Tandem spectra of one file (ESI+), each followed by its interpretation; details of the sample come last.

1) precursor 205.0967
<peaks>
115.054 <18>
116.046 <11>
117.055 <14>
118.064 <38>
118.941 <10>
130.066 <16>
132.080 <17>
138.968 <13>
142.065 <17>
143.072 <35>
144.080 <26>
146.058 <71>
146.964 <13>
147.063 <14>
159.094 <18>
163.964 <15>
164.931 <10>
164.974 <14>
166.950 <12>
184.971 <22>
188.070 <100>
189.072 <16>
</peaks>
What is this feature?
Ion formula C11H13N2O2+; adduct and structure open. Class: Carboxylic acids and derivatives. Confidence 1.00. tR 1.9 min.
Peak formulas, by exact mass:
  115.054 = C9H7+ loss of C2H6N2O2
  118.064 = C8H8N+ loss of C3H5NO2
  130.066 = C9H8N+ loss of C2H5NO2
  132.080 = C9H10N+ loss of C2H3NO2
  142.065 = C10H8N+ loss of CH5NO2
  144.080 = C10H10N+ loss of CH3NO2
  188.070 = C11H10NO2+ loss of NH3
Structure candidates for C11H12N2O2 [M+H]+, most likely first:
  Tryptophan, NC(Cc1c[nH]c2ccccc12)C(=O)O, p=35%
  none of these, p=65%

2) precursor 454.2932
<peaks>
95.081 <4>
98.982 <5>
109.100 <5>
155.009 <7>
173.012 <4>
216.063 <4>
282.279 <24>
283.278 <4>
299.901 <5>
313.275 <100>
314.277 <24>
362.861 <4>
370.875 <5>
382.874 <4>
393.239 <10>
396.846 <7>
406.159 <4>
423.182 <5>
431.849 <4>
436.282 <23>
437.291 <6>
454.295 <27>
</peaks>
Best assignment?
LPE 16:0, C21H44NO7P, [M+H]+; lysophosphatidylethanolamine by its class-specific fragments. tR 6.6 min.
Peak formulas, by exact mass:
  109.100 = C8H13+
  282.279 = C18H36NO+
  313.275 = C19H37O3+
  393.239 = C19H38O6P+ loss of C2H7NO
  436.282 = C21H43NO6P+ loss of H2O
  454.295 = precursor

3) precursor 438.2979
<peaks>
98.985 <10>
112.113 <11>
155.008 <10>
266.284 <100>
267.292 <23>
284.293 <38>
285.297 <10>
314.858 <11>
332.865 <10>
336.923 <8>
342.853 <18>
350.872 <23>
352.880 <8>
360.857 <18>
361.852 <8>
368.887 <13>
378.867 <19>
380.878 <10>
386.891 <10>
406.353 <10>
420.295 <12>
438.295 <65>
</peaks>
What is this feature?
Ion formula C21H45NO6P+; adduct and structure open. Confidence 0.91. tR 6.9 min.
Peak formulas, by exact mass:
  98.985 = H4O4P+
  112.113 = C7H14N+
  266.284 = C18H36N+
  284.293 = C18H38NO+
  438.295 = precursor

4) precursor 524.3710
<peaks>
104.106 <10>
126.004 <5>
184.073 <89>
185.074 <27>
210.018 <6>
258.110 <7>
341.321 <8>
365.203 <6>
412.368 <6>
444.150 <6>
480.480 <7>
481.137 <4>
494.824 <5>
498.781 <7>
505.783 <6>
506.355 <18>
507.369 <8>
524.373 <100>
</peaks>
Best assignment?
LPC 18:0, C26H54NO7P, [M+H]+; lysophosphatidylcholine by its class-specific fragments. tR 7.8 min.
Peak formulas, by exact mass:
  104.106 = C5H14NO+
  184.073 = C5H15NO4P+
  258.110 = C8H21NO6P+
  341.321 = C25H41+
  524.373 = precursor

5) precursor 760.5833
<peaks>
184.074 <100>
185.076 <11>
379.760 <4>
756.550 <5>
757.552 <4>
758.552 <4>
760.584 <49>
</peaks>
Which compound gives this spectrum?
C42H83NO8P+; most likely C42H82NO8P as [M+H]+. No structure assigned. Class: Glycerophospholipids. Confidence 0.96. tR 9.9 min.
Peak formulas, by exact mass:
  184.074 = C5H15NO4P+
  760.584 = precursor

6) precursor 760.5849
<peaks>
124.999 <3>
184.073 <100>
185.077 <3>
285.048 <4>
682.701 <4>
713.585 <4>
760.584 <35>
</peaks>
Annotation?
PC 34:1, C42H82NO8P, [M+H]+; phosphatidylcholine by its class-specific fragments. Sum composition; the individual chains are not resolved. tR 10.4 min.
Peak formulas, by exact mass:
  184.073 = C5H15NO4P+
  760.584 = precursor

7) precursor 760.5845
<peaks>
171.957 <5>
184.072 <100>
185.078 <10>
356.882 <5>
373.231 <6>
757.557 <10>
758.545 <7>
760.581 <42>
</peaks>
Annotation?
Fragments are those of a phosphatidylcholine. Mass fits PC 34:1, C42H82NO8P, as [M+H]+. tR 11.0 min.
Peak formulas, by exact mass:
  184.072 = C5H15NO4P+
  760.581 = precursor

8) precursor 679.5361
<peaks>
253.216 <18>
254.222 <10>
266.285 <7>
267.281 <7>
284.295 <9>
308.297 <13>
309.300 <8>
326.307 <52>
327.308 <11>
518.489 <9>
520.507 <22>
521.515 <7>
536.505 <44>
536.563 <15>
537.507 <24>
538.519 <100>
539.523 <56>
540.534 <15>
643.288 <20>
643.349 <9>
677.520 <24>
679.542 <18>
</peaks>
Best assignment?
Lipid PE-Cer 34:0;O3 (C36H75N2O7P, [M+H]+); chains and positions are not fixed. Confidence 0.91. tR 11.0 min.
Peak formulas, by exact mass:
  253.216 = C16H29O2+
  266.285 = C18H36N+
  267.281 = C17H35N2+
  284.295 = C18H38NO+
  308.297 = C20H38NO+
  326.307 = C20H40NO2+
  536.505 = C34H66NO3+
  538.519 = C34H68NO3+
  679.542 = precursor

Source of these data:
Mass spectrometer: maXis
Time: day 14 (visit 2)
Method: C18 reversed-phase UPLC, maXis Q-TOF, positive ESI
Clinical group: chronic periodontitis
Title: Periodontitis
